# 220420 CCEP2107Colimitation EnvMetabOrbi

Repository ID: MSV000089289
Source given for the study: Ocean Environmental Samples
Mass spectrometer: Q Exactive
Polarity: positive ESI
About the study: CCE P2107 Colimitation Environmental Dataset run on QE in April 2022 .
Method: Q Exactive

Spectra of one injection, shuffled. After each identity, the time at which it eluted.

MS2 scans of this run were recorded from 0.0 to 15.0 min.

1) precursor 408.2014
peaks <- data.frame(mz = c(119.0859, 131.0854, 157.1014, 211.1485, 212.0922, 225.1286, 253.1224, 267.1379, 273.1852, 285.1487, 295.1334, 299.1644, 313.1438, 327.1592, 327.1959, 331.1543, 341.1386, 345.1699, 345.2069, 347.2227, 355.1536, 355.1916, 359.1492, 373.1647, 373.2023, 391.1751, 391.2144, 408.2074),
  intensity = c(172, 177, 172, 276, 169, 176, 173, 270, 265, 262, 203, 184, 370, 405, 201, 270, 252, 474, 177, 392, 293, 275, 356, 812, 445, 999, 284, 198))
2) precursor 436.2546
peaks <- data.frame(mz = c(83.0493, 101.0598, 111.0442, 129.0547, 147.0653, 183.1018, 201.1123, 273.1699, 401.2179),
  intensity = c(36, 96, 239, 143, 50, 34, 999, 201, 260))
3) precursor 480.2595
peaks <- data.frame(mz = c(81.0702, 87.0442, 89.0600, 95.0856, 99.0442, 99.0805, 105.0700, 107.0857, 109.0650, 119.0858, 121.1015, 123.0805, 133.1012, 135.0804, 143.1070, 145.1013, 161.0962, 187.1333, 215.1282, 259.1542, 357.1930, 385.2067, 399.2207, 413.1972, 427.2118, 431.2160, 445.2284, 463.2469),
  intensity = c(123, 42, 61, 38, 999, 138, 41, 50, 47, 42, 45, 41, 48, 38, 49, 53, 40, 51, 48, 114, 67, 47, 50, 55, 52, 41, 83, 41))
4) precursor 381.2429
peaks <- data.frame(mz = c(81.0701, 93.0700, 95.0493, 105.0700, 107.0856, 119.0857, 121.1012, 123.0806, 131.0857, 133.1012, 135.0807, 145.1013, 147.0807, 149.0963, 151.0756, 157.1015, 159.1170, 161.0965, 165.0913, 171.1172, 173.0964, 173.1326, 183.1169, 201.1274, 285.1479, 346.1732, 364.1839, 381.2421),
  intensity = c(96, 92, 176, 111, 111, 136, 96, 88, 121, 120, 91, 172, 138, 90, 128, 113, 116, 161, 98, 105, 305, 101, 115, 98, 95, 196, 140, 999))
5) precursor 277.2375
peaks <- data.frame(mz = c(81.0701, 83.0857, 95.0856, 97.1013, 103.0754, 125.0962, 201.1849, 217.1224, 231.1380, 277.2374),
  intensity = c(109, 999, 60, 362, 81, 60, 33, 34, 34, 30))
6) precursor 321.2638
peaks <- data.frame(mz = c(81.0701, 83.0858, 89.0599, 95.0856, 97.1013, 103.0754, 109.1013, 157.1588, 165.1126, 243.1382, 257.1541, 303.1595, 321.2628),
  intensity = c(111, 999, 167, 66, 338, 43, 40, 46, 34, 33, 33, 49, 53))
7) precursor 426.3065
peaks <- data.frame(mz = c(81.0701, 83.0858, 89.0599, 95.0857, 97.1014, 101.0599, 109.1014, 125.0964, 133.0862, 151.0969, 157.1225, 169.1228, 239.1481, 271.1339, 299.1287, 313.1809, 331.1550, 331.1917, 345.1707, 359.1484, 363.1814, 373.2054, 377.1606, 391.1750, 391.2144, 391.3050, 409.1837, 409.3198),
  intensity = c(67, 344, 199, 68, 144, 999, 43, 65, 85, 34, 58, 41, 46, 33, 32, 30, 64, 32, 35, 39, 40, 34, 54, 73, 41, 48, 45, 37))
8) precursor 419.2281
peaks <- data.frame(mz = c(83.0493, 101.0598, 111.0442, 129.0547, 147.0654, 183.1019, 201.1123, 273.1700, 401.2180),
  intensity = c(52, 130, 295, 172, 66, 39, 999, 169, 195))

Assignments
1 (408.2014): Ion C21H30NO7+, likely [M+NH4]+ of C21H26O7; structure open. Eluted at 7.20 min.
Peak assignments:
  m/z 391.1751 C21H27O7+ loss of NH3
  m/z 373.1647 C21H25O6+ loss of H2O + NH3
  m/z 359.1492 C20H23O6+ loss of CH7NO
  m/z 355.1536 C21H23O5+ loss of 2 H2O + NH3
  m/z 345.1699 C20H25O5+ loss of CH5NO2
  m/z 341.1386 C20H21O5+ loss of CH9NO2
  m/z 331.1543 C19H23O5+ loss of C2H7NO2
  m/z 327.1592 C20H23O4+ loss of CH7NO3
  m/z 313.1438 C19H21O4+ loss of C2H9NO3
  m/z 299.1644 C19H23O3+
  m/z 295.1334 C19H19O3+
  m/z 285.1487 C18H21O3+
  m/z 273.1852 C18H25O2+
  m/z 267.1379 C18H19O2+
  m/z 225.1286 C16H17O+
  m/z 212.0922 C10H14NO4+
  m/z 211.1485 C16H19+
  m/z 157.1014 C12H13+
  m/z 131.0854 C10H11+
  m/z 119.0859 C9H11+
2 (436.2546): Ion formula C20H38NO9+; adduct and structure open. Likely class: Hydroxy acids and derivatives. Eluted at 7.60 min.
Peak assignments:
  m/z 401.2179 C20H33O8+ loss of H2O + NH3
  m/z 273.1699 C14H25O5+
  m/z 201.1123 C10H17O4+
  m/z 147.0653 C6H11O4+
  m/z 129.0547 C6H9O3+
  m/z 111.0442 C6H7O2+
  m/z 101.0598 C5H9O2+
3 (480.2595): Ion C25H38NO8+, likely [M+NH4]+ of C25H34O8; structure open. Eluted at 8.05 min.
Peak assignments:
  m/z 427.2118 C25H31O6+ loss of 2 H2O + NH3
  m/z 413.1972 C24H29O6+ loss of CH9NO2
  m/z 259.1542 C13H23O5+
  m/z 215.1282 C11H19O4+
  m/z 187.1333 C10H19O3+
  m/z 161.0962 C11H13O+
  m/z 145.1013 C11H13+
  m/z 143.1070 C8H15O2+
  m/z 133.1012 C10H13+
  m/z 123.0805 C8H11O+
  m/z 121.1015 C9H13+
  m/z 119.0858 C9H11+
  m/z 109.0650 C7H9O+
  m/z 107.0857 C8H11+
  m/z 105.0700 C8H9+
  m/z 99.0805 C6H11O+
  m/z 99.0442 C5H7O2+
  m/z 89.0600 C4H9O2+
  m/z 87.0442 C4H7O2+
  m/z 81.0702 C6H9+
4 (381.2429): Ion formula C25H33O3+; adduct and structure open. Eluted at 7.56 min.
Peak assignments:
  m/z 381.2421 C25H33O3+ (precursor)
  m/z 285.1479 C18H21O3+ loss of C7H12
  m/z 201.1274 C14H17O+
  m/z 183.1169 C14H15+
  m/z 173.1326 C13H17+
  m/z 173.0964 C12H13O+
  m/z 171.1172 C13H15+
  m/z 165.0913 C10H13O2+
  m/z 161.0965 C11H13O+
  m/z 159.1170 C12H15+
  m/z 157.1015 C12H13+
  m/z 151.0756 C9H11O2+
  m/z 149.0963 C10H13O+
  m/z 147.0807 C10H11O+
  m/z 145.1013 C11H13+
  m/z 135.0807 C9H11O+
  m/z 133.1012 C10H13+
  m/z 131.0857 C10H11+
  m/z 123.0806 C8H11O+
  m/z 121.1012 C9H13+
  m/z 119.0857 C9H11+
  m/z 107.0856 C8H11+
  m/z 105.0700 C8H9+
  m/z 95.0493 C6H7O+
  m/z 93.0700 C7H9+
  m/z 81.0701 C6H9+
5 (277.2375): Ion C15H33O4+, likely [M+H]+ of C15H32O4; structure open. Eluted at 7.70 min.
Peak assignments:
  m/z 277.2374 C15H33O4+ (precursor)
  m/z 125.0962 C8H13O+
  m/z 103.0754 C5H11O2+
  m/z 97.1013 C7H13+
  m/z 95.0856 C7H11+
  m/z 83.0857 C6H11+
  m/z 81.0701 C6H9+
6 (321.2638): Ion C17H37O5+, likely [M+H]+ of C17H36O5; structure open. Eluted at 7.84 min.
Peak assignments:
  m/z 321.2628 C17H37O5+ (precursor)
  m/z 157.1588 C10H21O+
  m/z 103.0754 C5H11O2+
  m/z 97.1013 C7H13+
  m/z 95.0856 C7H11+
  m/z 83.0858 C6H11+
  m/z 81.0701 C6H9+
7 (426.3065): Ion C20H44NO8+, likely [M+NH4]+ of C20H40O8; structure open. Eluted at 7.91 min.
Peak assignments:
  m/z 169.1228 C10H17O2+
  m/z 157.1225 C9H17O2+
  m/z 133.0862 C6H13O3+
  m/z 125.0964 C8H13O+
  m/z 109.1014 C8H13+
  m/z 101.0599 C5H9O2+
  m/z 97.1014 C7H13+
  m/z 95.0857 C7H11+
  m/z 89.0599 C4H9O2+
  m/z 83.0858 C6H11+
  m/z 81.0701 C6H9+
8 (419.2281): Level 3: C20H34O9 | [M+H]+ | (AA-BD)2 linear or isomer | O=C(O)CCCCC(=O)OCCCCOC(=O)CCCCC(=O)OCCCCO. Eluted at 7.62 min.
Peak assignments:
  m/z 401.2180 C20H33O8+ loss of H2O
  m/z 201.1123 C10H17O4+
  m/z 183.1019 C10H15O3+
  m/z 147.0654 C6H11O4+
  m/z 129.0547 C6H9O3+
  m/z 111.0442 C6H7O2+
  m/z 101.0598 C5H9O2+
  m/z 83.0493 C5H7O+
